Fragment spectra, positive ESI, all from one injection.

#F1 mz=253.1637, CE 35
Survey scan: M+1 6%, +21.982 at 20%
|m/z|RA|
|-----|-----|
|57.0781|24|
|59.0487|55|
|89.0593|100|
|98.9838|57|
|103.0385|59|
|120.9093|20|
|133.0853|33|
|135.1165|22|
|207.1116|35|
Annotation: C11H25O6+; most likely C11H24O6 as [M+H]+. No structure assigned. Likely class: Organooxygen compounds. (p = 0.96). Elutes at 2.6 min.
Assigned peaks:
  m/z 59.0487 C3H7O+ (loss of C8H18O5)
  m/z 89.0593 C4H9O2+ (loss of C7H16O4)
  m/z 103.0385 C4H7O3+ (loss of C7H18O3)
  m/z 133.0853 C6H13O3+ (loss of C5H12O3)
  m/z 135.1165 C10H15+ (loss of CH10O6)
Structure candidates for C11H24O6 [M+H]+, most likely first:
  2,5,8,11,14-Pentaoxahexadecan-16-ol, COCCOCCOCCOCCOCCO (0.09)
  COCCOCCOCOCCOCCOC (0.03)
  other (0.88)

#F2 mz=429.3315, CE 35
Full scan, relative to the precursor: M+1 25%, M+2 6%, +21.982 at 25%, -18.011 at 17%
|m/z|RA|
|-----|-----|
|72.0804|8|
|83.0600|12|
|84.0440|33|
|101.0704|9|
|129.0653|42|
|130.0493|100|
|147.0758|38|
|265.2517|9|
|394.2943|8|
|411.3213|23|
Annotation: C23H45N2O5+; most likely C23H44N2O5 as [M+H]+. No structure assigned. Likely class: Carboxylic acids and derivatives. (p = 0.99). Elutes at 2.6 min.
Assigned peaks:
  m/z 72.0804 C4H10N+
  m/z 83.0600 C4H7N2+
  m/z 84.0440 C4H6NO+
  m/z 101.0704 C4H9N2O+
  m/z 129.0653 C5H9N2O2+
  m/z 130.0493 C5H8NO3+
  m/z 147.0758 C5H11N2O3+
  m/z 265.2517 C18H33O+ (loss of C5H12N2O4)
  m/z 394.2943 C23H40NO4+ (loss of H2O + NH3)
  m/z 411.3213 C23H43N2O4+ (loss of H2O)

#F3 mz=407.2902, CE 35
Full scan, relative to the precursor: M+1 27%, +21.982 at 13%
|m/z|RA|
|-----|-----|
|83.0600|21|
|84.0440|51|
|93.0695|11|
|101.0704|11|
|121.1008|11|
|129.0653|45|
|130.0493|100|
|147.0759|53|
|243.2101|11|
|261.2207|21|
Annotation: Lipid FA 18:3 amide of glutamine (C23H38N2O4, [M+H]+), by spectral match. Belongs to N-acyl amide. Elutes at 2.6 min.
Assigned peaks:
  m/z 83.0600 C4H7N2+
  m/z 84.0440 C4H6NO+
  m/z 93.0695 C7H9+
  m/z 101.0704 C4H9N2O+
  m/z 121.1008 C9H13+
  m/z 129.0653 C5H9N2O2+
  m/z 130.0493 C5H8NO3+
  m/z 147.0759 C5H11N2O3+
  m/z 243.2101 C18H27+ (loss of C5H12N2O4)
  m/z 261.2207 C18H29O+ (loss of C5H10N2O3)

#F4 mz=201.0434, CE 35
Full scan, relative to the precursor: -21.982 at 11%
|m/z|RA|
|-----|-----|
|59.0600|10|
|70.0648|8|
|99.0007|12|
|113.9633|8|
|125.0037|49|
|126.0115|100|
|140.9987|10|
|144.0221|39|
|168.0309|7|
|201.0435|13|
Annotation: C6H9N4O2S+; most likely C6H8N4O2S as [M+H]+. No structure assigned. (p = 0.95). Elutes at 2.7 min.
Assigned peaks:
  m/z 59.0600 C2H7N2+ (loss of C4H2N2O2S)
  m/z 70.0648 C4H8N+ (loss of C2HN3O2S)
  m/z 99.0007 C3H3N2S+ (loss of C3H6N2O2)
  m/z 113.9633 C3NO2S+ (loss of C3H9N3)
  m/z 125.0037 C4H3N3S+•
  m/z 126.0115 C4H4N3S+ (loss of C2H5NO2)
  m/z 144.0221 C4H6N3OS+ (loss of C2H3NO)
  m/z 201.0435 C6H9N4O2S+ (precursor)
Structure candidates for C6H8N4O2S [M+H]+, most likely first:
  2-(2-amino-1,3-thiazol-4-yl)-2-methoxyiminoacetamide, CON=C(C(N)=O)c1csc(N)n1 (0.51)
  other (0.49)

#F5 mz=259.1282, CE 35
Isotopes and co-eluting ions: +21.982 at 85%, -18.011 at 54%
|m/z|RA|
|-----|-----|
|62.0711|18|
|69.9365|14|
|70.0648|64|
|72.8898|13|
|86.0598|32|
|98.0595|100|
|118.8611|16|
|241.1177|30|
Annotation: C11H19N2O5+; most likely C11H18N2O5 as [M+H]+. No structure assigned. Likely class: Carboxylic acids and derivatives. (p = 0.84). Elutes at 2.7 min.
Assigned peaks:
  m/z 70.0648 C4H8N+ (loss of C7H11NO5)
  m/z 86.0598 C4H8NO+ (loss of C7H11NO4)
  m/z 98.0595 C5H8NO+ (loss of C6H11NO4)
  m/z 241.1177 C11H17N2O4+ (loss of H2O)

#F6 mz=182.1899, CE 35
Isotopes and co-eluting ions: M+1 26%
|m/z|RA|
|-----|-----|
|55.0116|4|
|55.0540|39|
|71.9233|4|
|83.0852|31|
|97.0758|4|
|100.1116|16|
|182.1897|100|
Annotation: The ion is C12H24N+. Likely class: Organonitrogen compounds. (p = 1.00). Elutes at 2.7 min.
Assigned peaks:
  m/z 55.0540 C4H7+ (loss of C8H17N)
  m/z 83.0852 C6H11+ (loss of C6H13N)
  m/z 100.1116 C6H14N+ (loss of C6H10)
  m/z 182.1897 C12H24N+ (precursor)

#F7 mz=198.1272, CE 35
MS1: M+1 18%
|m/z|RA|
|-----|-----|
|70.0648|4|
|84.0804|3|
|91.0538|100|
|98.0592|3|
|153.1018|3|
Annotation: The ion is C14H16N+. (p = 1.00). Elutes at 2.7 min.
Assigned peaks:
  m/z 91.0538 C7H7+ (loss of C7H9N)

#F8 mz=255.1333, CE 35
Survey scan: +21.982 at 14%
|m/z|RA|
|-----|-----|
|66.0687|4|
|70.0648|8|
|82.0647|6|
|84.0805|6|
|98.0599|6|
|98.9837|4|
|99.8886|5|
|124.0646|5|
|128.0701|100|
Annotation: The ion is C12H19N2O4+. (p = 0.99). Elutes at 2.8 min.
Assigned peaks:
  m/z 70.0648 C4H8N+ (loss of C8H11NO4)
  m/z 82.0647 C5H8N+ (loss of C7H11NO4)
  m/z 84.0805 C5H10N+ (loss of C7H9NO4)
  m/z 98.0599 C5H8NO+ (loss of C7H11NO3)
  m/z 128.0701 C6H10NO2+ (loss of C6H9NO2)

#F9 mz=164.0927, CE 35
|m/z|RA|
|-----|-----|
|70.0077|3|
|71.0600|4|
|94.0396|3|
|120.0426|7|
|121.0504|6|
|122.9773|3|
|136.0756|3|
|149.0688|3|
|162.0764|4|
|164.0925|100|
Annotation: The ion is C7H10N5+. Likely class: Imidazopyrimidines. (p = 1.00). Elutes at 2.8 min.
Assigned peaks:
  m/z 71.0600 C3H7N2+ (loss of C4H3N3)
  m/z 94.0396 C4H4N3+ (loss of C3H6N2)
  m/z 120.0426 C5H4N4+•
  m/z 121.0504 C5H5N4+ (loss of C2H5N)
  m/z 149.0688 C6H7N5+•
  m/z 164.0925 C7H10N5+ (precursor)

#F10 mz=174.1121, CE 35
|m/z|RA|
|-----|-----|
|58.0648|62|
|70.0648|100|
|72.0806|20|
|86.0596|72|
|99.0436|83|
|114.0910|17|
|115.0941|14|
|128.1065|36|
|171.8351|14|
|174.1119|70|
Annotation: C8H16NO3+; most likely C8H15NO3 as [M+H]+. No structure assigned. (p = 0.77). Elutes at 2.9 min.
Assigned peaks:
  m/z 58.0648 C3H8N+ (loss of C5H8O3)
  m/z 70.0648 C4H8N+ (loss of C4H8O3)
  m/z 72.0806 C4H10N+ (loss of C4H6O3)
  m/z 86.0596 C4H8NO+ (loss of C4H8O2)
  m/z 99.0436 C5H7O2+ (loss of C3H9NO)
  m/z 114.0910 C6H12NO+ (loss of C2H4O2)
  m/z 128.1065 C7H14NO+ (loss of CH2O2)
  m/z 174.1119 C8H16NO3+ (precursor)

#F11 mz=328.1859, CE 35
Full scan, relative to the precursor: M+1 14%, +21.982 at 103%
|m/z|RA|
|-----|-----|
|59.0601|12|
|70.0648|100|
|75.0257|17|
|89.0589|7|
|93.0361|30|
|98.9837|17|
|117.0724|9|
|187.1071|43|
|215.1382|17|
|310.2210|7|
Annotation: C15H26N3O5+; most likely C15H25N3O5 as [M+H]+. No structure assigned. (p = 0.94). Elutes at 3.0 min.
Assigned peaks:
  m/z 59.0601 C2H7N2+
  m/z 70.0648 C4H8N+
  m/z 89.0589 C4H9O2+
  m/z 187.1071 C8H15N2O3+ (loss of C7H11NO2)
  m/z 215.1382 C10H19N2O3+ (loss of C5H7NO2)

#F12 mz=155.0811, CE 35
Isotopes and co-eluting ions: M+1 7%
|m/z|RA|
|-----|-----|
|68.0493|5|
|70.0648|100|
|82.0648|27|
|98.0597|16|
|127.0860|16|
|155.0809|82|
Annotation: Cyclo-prolylglycine, O=C1NCC(=O)N2CCCC12 or a close isomer (C7H10N2O2, [M+H]+). Likely class: Carboxylic acids and derivatives. (p = 0.90). Elutes at 3.0 min.
Assigned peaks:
  m/z 68.0493 C4H6N+ (loss of C3H5NO2)
  m/z 70.0648 C4H8N+ (loss of C3H3NO2)
  m/z 82.0648 C5H8N+ (loss of C2H3NO2)
  m/z 98.0597 C5H8NO+ (loss of C2H3NO)
  m/z 127.0860 C6H11N2O+ (loss of CO)
  m/z 155.0809 C7H11N2O2+ (precursor)
Structure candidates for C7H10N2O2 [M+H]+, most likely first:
  Cyclo-prolylglycine, O=C1NCC(=O)N2CCCC12 (0.44)
  other (0.56)

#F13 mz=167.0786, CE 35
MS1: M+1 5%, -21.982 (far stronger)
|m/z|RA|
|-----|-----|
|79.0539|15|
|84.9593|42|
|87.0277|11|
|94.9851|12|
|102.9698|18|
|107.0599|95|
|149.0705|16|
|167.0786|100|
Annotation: C6H12N2NaO2+; most likely C6H12N2O2 as [M+Na]+. No structure assigned. Likely class: Carboxylic acids and derivatives. Another ion of the same compound would help confirm this. (p = 0.91). Elutes at 3.0 min.
Assigned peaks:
  m/z 79.0539 C6H7+ (loss of H5N2NaO2)
  m/z 107.0599 C6H7N2+ (loss of H5NaO2)
  m/z 167.0786 C6H12N2NaO2+ (precursor)

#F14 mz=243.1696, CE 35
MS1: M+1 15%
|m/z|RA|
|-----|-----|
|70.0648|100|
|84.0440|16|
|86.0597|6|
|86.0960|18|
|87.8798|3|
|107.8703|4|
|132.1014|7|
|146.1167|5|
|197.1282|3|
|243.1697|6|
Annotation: C12H23N2O3+; most likely C12H22N2O3 as [M+H]+. No structure assigned. Likely class: Carboxylic acids and derivatives. (p = 0.95). Elutes at 3.1 min.
Assigned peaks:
  m/z 70.0648 C4H8N+ (loss of C8H15NO3)
  m/z 84.0440 C4H6NO+ (loss of C8H17NO2)
  m/z 86.0597 C4H8NO+ (loss of C8H15NO2)
  m/z 86.0960 C5H12N+ (loss of C7H11NO3)
  m/z 132.1014 C6H14NO2+ (loss of C6H9NO)
  m/z 146.1167 C7H16NO2+ (loss of C5H7NO)
  m/z 243.1697 C12H23N2O3+ (precursor)

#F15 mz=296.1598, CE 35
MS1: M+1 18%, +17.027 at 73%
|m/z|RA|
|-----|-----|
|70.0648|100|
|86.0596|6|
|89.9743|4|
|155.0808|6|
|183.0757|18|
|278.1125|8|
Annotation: C14H22N3O4+; most likely C14H21N3O4 as [M+H]+. No structure assigned. (p = 0.71). Elutes at 3.1 min.
Assigned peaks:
  m/z 70.0648 C4H8N+
  m/z 86.0596 C4H8NO+
  m/z 155.0808 C7H11N2O2+ (loss of C7H11NO2)
  m/z 183.0757 C8H11N2O3+ (loss of C6H11NO)

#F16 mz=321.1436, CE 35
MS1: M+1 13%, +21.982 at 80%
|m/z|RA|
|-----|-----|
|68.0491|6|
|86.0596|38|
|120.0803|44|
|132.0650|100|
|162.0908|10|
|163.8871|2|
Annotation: C16H21N2O5+; most likely C16H20N2O5 as [M+H]+. No structure assigned. Likely class: Carboxylic acids and derivatives. (p = 1.00). Elutes at 3.3 min.
Assigned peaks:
  m/z 68.0491 C4H6N+
  m/z 86.0596 C4H8NO+
  m/z 120.0803 C8H10N+
  m/z 132.0650 C5H10NO3+ (loss of C11H11NO2)
  m/z 162.0908 C10H12NO+ (loss of C6H9NO4)
Structure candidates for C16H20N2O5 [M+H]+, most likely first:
  CC(=O)NC(Cc1ccccc1)C(=O)N1CC(O)CC1C(=O)O (in silico) (0.23)
  other (0.77)

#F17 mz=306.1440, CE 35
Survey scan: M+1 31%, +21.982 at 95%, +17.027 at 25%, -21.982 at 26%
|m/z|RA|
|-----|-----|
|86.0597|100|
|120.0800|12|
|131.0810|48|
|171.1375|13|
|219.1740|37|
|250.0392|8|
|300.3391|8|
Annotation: C15H20N3O4+; most likely C15H19N3O4 as [M+H]+. No structure assigned. (p = 0.98). Elutes at 3.3 min.
Assigned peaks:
  m/z 86.0597 C4H8NO+
  m/z 120.0800 C8H10N+ (loss of C7H10N2O4)
  m/z 131.0810 C5H11N2O2+ (loss of C10H9NO2)
Structure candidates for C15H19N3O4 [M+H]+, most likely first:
  NC(=O)C1CC(O)CN1C(=O)C(Cc1ccccc1)NC=O (in silico) (0.12)
  other (0.88)

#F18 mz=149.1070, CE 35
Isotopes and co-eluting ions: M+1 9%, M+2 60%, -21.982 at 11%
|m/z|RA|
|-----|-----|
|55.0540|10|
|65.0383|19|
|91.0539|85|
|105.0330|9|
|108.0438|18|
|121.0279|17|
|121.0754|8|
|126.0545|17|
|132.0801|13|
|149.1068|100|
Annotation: The ion is C9H13N2+. (p = 1.00). Elutes at 3.4 min.
Assigned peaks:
  m/z 55.0540 C4H7+ (loss of C5H6N2)
  m/z 65.0383 C5H5+ (loss of C4H8N2)
  m/z 91.0539 C7H7+ (loss of C2H6N2)
  m/z 121.0754 C7H9N2+ (loss of C2H4)
  m/z 132.0801 C9H10N+ (loss of NH3)
  m/z 149.1068 C9H13N2+ (precursor)
Structure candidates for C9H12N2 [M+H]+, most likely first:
  benzyl(ethyl)diazene, CCN=NCc1ccccc1 (0.05)
  7-Methyl-1,2,3,4-tetrahydro-1,8-naphthyridine, Cc1ccc2c(n1)NCCC2 (0.05)
  other (0.90)

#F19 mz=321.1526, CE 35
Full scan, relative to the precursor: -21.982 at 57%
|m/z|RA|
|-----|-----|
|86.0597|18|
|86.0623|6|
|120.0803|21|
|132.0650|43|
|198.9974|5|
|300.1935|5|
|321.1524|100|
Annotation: The ion is C13H22N4NaO4+. Another ion of the same compound would help confirm this. (p = 0.96). Elutes at 3.5 min.
Assigned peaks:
  m/z 86.0597 C4H8NO+
  m/z 120.0803 C8H10N+
  m/z 132.0650 C5H10NO3+ (loss of C8H12N3NaO)
  m/z 321.1524 C13H22N4NaO4+ (precursor)

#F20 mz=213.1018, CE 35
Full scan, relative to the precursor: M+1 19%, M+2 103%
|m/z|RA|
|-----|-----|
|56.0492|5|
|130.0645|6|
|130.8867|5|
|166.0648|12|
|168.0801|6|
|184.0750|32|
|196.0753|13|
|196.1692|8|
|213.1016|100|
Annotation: Level 4: C13H12N2O | [M+H]+. Elutes at 3.6 min.
Assigned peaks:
  m/z 56.0492 C3H6N+ (loss of C10H7NO)
  m/z 130.0645 C9H8N+ (loss of C4H5NO)
  m/z 166.0648 C12H8N+ (loss of CH5NO)
  m/z 168.0801 C12H10N+ (loss of CH3NO)
  m/z 184.0750 C12H10NO+ (loss of CH3N)
  m/z 196.0753 C13H10NO+ (loss of NH3)
  m/z 213.1016 C13H13N2O+ (precursor)

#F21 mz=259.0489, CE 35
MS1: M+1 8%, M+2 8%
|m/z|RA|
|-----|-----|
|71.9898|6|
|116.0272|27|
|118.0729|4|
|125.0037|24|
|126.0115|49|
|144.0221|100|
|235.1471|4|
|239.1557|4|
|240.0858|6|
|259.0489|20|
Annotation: C8H11N4O4S+; most likely C8H10N4O4S as [M+H]+. No structure assigned. (p = 0.94). Elutes at 3.8 min.
Assigned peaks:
  m/z 71.9898 C2H2NS+ (loss of C6H9N3O4)
  m/z 116.0272 C3H6N3S+ (loss of C5H5NO4)
  m/z 125.0037 C4H3N3S+•
  m/z 126.0115 C4H4N3S+ (loss of C4H7NO4)
  m/z 144.0221 C4H6N3OS+ (loss of C4H5NO3)
  m/z 259.0489 C8H11N4O4S+ (precursor)
Structure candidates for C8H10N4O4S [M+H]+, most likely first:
  CON=C(C(=O)NCC(=O)O)c1csc(N)n1 (in silico) (0.20)
  Nc1nc(C(C=O)=NOCC(N)C(=O)O)cs1 (0.04)
  other (0.76)

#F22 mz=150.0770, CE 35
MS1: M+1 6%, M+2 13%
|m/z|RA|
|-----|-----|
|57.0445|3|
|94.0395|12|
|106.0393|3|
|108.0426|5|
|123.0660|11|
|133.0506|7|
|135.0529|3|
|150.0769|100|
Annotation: C6H8N5+; most likely C6H7N5 as [M+H]+. No structure assigned. (p = 0.98). Elutes at 3.8 min.
Assigned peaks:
  m/z 57.0445 C2H5N2+ (loss of C4H3N3)
  m/z 94.0395 C4H4N3+ (loss of C2H4N2)
  m/z 106.0393 C5H4N3+ (loss of CH4N2)
  m/z 108.0426 C4H4N4+•
  m/z 123.0660 C5H7N4+ (loss of HCN)
  m/z 133.0506 C6H5N4+ (loss of NH3)
  m/z 135.0529 C5H5N5+•
  m/z 150.0769 C6H8N5+ (precursor)
Structure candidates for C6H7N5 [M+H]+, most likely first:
  CNc1ncnc2nc[nH]c12 (0.21)
  other (0.79)

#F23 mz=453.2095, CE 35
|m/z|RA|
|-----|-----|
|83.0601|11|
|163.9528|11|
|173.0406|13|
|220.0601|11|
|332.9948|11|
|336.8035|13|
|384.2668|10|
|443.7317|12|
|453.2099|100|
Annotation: Unassigned. Elutes at 3.9 min.

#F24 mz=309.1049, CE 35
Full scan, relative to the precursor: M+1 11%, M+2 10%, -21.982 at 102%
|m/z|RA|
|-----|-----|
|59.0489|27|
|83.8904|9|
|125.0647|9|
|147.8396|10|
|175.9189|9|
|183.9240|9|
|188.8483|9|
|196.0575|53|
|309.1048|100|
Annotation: C12H18N2NaO6+; most likely C12H18N2O6 as [M+Na]+. No structure assigned. Likely class: Carboxylic acids and derivatives. Another ion of the same compound would help confirm this. (p = 0.92). Elutes at 4.0 min.
Assigned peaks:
  m/z 59.0489 C3H7O+
  m/z 196.0575 C7H11NNaO4+ (loss of C5H7NO2)
  m/z 309.1048 C12H18N2NaO6+ (precursor)

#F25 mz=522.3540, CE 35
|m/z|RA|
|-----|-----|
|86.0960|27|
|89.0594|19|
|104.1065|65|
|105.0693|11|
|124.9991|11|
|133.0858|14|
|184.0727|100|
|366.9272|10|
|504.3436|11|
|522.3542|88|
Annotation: Tentative: LPC 18:1 (C26H52NO7P, [M+H]+). Compound class: lysophosphatidylcholine. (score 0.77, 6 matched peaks). Elutes at 4.2 min.
Assigned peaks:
  m/z 86.0960 C5H12N+
  m/z 104.1065 C5H14NO+
  m/z 124.9991 C2H6O4P+
  m/z 184.0727 C5H15NO4P+
  m/z 504.3436 C26H51NO6P+ (loss of H2O)
  m/z 522.3542 C26H53NO7P+ (precursor)

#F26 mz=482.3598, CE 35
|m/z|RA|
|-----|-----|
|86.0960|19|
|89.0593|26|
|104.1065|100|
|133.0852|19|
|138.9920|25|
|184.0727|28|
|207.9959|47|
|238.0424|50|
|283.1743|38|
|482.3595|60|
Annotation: C24H53NO6P+; most likely C24H52NO6P as [M+H]+. No structure assigned. Likely class: Glycerophospholipids. (p = 0.94). Elutes at 4.6 min.
Assigned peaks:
  m/z 86.0960 C5H12N+
  m/z 104.1065 C5H14NO+
  m/z 184.0727 C5H15NO4P+
  m/z 482.3595 C24H53NO6P+ (precursor)

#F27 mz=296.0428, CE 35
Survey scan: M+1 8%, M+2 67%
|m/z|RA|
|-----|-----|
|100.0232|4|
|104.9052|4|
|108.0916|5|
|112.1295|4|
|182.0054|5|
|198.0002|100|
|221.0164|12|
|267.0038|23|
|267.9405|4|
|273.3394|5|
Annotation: Unassigned. Elutes at 4.6 min.

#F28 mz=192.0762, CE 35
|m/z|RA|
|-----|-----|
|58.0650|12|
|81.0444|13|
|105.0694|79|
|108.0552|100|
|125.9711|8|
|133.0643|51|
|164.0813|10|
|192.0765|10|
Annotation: The ion is C9H10N3O2+. (p = 0.96). Elutes at 4.6 min.
Assigned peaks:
  m/z 81.0444 C4H5N2+ (loss of C5H5NO2)
  m/z 105.0694 C8H9+ (loss of CHN3O2)
  m/z 108.0552 C5H6N3+ (loss of C4H4O2)
  m/z 164.0813 C8H10N3O+ (loss of CO)
  m/z 192.0765 C9H10N3O2+ (precursor)

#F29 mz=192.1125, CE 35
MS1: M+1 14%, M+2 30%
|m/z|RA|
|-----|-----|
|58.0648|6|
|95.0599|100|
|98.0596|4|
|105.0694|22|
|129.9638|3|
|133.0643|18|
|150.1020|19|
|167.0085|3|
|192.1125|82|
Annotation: C10H14N3O+; most likely C10H13N3O as [M+H]+. No structure assigned. (p = 0.76). Elutes at 4.9 min.
Assigned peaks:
  m/z 58.0648 C3H8N+ (loss of C7H6N2O)
  m/z 95.0599 C5H7N2+ (loss of C5H7NO)
  m/z 105.0694 C8H9+ (loss of C2H5N3O)
  m/z 133.0643 C9H9O+ (loss of CH5N3)
  m/z 150.1020 C8H12N3+ (loss of C2H2O)
  m/z 192.1125 C10H14N3O+ (precursor)
Structure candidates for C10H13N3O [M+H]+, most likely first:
  N-[2-(1H-imidazol-5-yl)ethyl]pent-4-ynamide, C#CCCC(=O)NCCc1cnc[nH]1 (0.34)
  3-[2-(1H-imidazol-5-yl)ethylamino]cyclopent-2-en-1-one, O=C1C=C(NCCc2cnc[nH]2)CC1 (0.08)
  other (0.58)

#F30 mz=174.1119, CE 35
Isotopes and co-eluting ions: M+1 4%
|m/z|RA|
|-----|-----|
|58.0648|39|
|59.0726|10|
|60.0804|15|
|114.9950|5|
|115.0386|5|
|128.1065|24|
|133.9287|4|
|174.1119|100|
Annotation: The ion is C8H16NO3+. (p = 0.99). Elutes at 5.7 min.
Assigned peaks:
  m/z 58.0648 C3H8N+ (loss of C5H8O3)
  m/z 60.0804 C3H10N+ (loss of C5H6O3)
  m/z 115.0386 C5H7O3+ (loss of C3H9N)
  m/z 128.1065 C7H14NO+ (loss of CH2O2)
  m/z 174.1119 C8H16NO3+ (precursor)
Structure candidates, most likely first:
  5-oxo-2-(trimethylazaniumyl)pentanoate, C[N+](C)(C)C(CCC=O)C(=O)[O-] as [M+H]+ (0.08)
  C[N+](C)(C)CC(=O)CCC(=O)O as [M]+ (in silico) (0.03)
  other (0.89)

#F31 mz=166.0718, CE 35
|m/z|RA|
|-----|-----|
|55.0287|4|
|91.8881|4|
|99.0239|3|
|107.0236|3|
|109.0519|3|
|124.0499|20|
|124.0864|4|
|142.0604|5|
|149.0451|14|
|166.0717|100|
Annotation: C6H8N5O+; most likely C6H7N5O as [M+H]+. No structure assigned. (p = 0.93). Elutes at 6.0 min.
Assigned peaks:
  m/z 55.0287 C2H3N2+ (loss of C4H5N3O)
  m/z 107.0236 C5H3N2O+ (loss of CH5N3)
  m/z 124.0499 C5H6N3O+ (loss of CH2N2)
  m/z 149.0451 C6H5N4O+ (loss of NH3)
  m/z 166.0717 C6H8N5O+ (precursor)
Structure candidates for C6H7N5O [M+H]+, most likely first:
  7-MeG, Cn1cnc2nc(N)nc(O)c21 (0.47)
  9-Methylguanine, Cn1cnc2c(O)nc(N)nc21 (0.09)
  other (0.44)

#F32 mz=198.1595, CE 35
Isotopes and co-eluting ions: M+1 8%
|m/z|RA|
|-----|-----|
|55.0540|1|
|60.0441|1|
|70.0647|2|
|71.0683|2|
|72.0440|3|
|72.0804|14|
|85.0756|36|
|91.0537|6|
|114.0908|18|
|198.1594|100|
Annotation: C10H20N3O+; most likely C10H19N3O as [M+H]+. No structure assigned. (p = 0.73). Elutes at 6.2 min.
Assigned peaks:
  m/z 55.0540 C4H7+ (loss of C6H13N3O)
  m/z 70.0647 C4H8N+ (loss of C6H12N2O)
  m/z 72.0440 C3H6NO+ (loss of C7H14N2)
  m/z 72.0804 C4H10N+ (loss of C6H10N2O)
  m/z 85.0756 C4H9N2+ (loss of C6H11NO)
  m/z 91.0537 C7H7+ (loss of C3H13N3O)
  m/z 114.0908 C6H12NO+ (loss of C4H8N2)
  m/z 198.1594 C10H20N3O+ (precursor)

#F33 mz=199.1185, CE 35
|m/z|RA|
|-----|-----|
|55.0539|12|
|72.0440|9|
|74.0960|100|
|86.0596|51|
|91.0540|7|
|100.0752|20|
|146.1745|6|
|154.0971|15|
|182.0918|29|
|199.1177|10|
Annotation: The ion is C8H15N4O2+. (p = 0.95). Elutes at 6.5 min.
Assigned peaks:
  m/z 55.0539 C4H7+ (loss of C4H8N4O2)
  m/z 72.0440 C3H6NO+ (loss of C5H9N3O)
  m/z 74.0960 C4H12N+ (loss of C4H3N3O2)
  m/z 86.0596 C4H8NO+ (loss of C4H7N3O)
  m/z 100.0752 C5H10NO+ (loss of C3H5N3O)
  m/z 154.0971 C7H12N3O+ (loss of CH3NO)
  m/z 182.0918 C8H12N3O2+ (loss of NH3)
  m/z 199.1177 C8H15N4O2+ (precursor)

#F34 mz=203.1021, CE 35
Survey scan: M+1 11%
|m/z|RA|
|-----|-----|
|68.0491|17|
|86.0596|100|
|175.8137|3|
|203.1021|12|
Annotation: The ion is C8H15N2O4+. Likely class: Carboxylic acids and derivatives. (p = 0.93). Elutes at 7.0 min.
Assigned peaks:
  m/z 68.0491 C4H6N+ (loss of C4H9NO4)
  m/z 86.0596 C4H8NO+ (loss of C4H7NO3)
  m/z 203.1021 C8H15N2O4+ (precursor)
Structure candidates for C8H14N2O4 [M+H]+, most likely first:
  Hydroxyprolyl-Alanine, CC(NC(=O)C1CC(O)CN1)C(=O)O (0.30)
  H-Ala-Hyp-OH, CC(N)C(=O)N1CC(O)CC1C(=O)O (0.08)
  other (0.62)

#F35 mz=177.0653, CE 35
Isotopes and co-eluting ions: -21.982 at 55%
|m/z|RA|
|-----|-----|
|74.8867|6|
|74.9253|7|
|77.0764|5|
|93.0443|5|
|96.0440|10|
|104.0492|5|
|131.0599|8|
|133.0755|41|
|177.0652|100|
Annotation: C9H9N2O2+; most likely C9H8N2O2 as [M+H]+. No structure assigned. (p = 0.91). Elutes at 7.0 min.
Assigned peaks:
  m/z 93.0443 C5H5N2+ (loss of C4H4O2)
  m/z 96.0440 C5H6NO+ (loss of C4H3NO)
  m/z 104.0492 C7H6N+ (loss of C2H3NO2)
  m/z 131.0599 C8H7N2+ (loss of CH2O2)
  m/z 133.0755 C8H9N2+ (loss of CO2)
  m/z 177.0652 C9H9N2O2+ (precursor)

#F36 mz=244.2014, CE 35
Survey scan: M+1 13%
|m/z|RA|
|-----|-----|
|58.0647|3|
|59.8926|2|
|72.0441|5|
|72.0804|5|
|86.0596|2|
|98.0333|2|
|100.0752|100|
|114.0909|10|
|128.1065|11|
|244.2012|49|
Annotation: C12H26N3O2+; most likely C12H25N3O2 as [M+H]+. No structure assigned. Likely class: Carboxylic acids and derivatives. (p = 0.92). Elutes at 7.1 min.
Assigned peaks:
  m/z 72.0441 C3H6NO+ (loss of C9H20N2O)
  m/z 72.0804 C4H10N+ (loss of C8H16N2O2)
  m/z 100.0752 C5H10NO+ (loss of C7H16N2O)
  m/z 114.0909 C6H12NO+ (loss of C6H14N2O)
  m/z 128.1065 C7H14NO+ (loss of C5H12N2O)
  m/z 244.2012 C12H26N3O2+ (precursor)
Structure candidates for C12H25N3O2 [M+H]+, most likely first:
  CCC(=O)NCCCCNCCCNC(C)=O (in silico) (0.11)
  CCC(=O)NCCCNCCCCNC(C)=O (in silico) (0.05)
  other (0.84)

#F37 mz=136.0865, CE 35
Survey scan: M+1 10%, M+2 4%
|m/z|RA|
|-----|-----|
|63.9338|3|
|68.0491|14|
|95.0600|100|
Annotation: The ion is C7H10N3+. (p = 1.00). Elutes at 7.4 min.
Assigned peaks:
  m/z 68.0491 C4H6N+ (loss of C3H4N2)
  m/z 95.0600 C5H7N2+ (loss of C2H3N)

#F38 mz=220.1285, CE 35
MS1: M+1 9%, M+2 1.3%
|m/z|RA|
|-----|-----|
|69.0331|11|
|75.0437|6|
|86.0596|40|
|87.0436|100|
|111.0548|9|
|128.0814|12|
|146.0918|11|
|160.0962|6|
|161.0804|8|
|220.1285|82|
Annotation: C8H18N3O4+; most likely C8H17N3O4 as [M+H]+. No structure assigned. (p = 0.98). Elutes at 7.8 min.
Assigned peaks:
  m/z 69.0331 C4H5O+ (loss of C4H13N3O3)
  m/z 75.0437 C3H7O2+ (loss of C5H11N3O2)
  m/z 86.0596 C4H8NO+ (loss of C4H10N2O3)
  m/z 87.0436 C4H7O2+ (loss of C4H11N3O2)
  m/z 111.0548 C5H7N2O+ (loss of C3H11NO3)
  m/z 128.0814 C5H10N3O+ (loss of C3H8O3)
  m/z 146.0918 C5H12N3O2+ (loss of C3H6O2)
  m/z 160.0962 C7H14NO3+ (loss of CH4N2O)
  m/z 161.0804 C7H13O4+ (loss of CH5N3)
  m/z 220.1285 C8H18N3O4+ (precursor)
Structure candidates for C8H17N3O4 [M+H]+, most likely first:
  NC(N)=NCCCC(=O)OCC(O)CO (in silico) (0.19)
  NC(N)=NCCCC(=O)OC(CO)CO (in silico) (0.04)
  other (0.77)

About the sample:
Sample origin: Homo sapiens
Instrument: Obitrap ID-X Tribrid
Decomposition stage: Fresh
Material: tibial bone
Time: 2-10 days (fresh, pre-placement)
Method: HILIC, positive ESI, metabolomics
Clinical group: deceased body donor
Dataset: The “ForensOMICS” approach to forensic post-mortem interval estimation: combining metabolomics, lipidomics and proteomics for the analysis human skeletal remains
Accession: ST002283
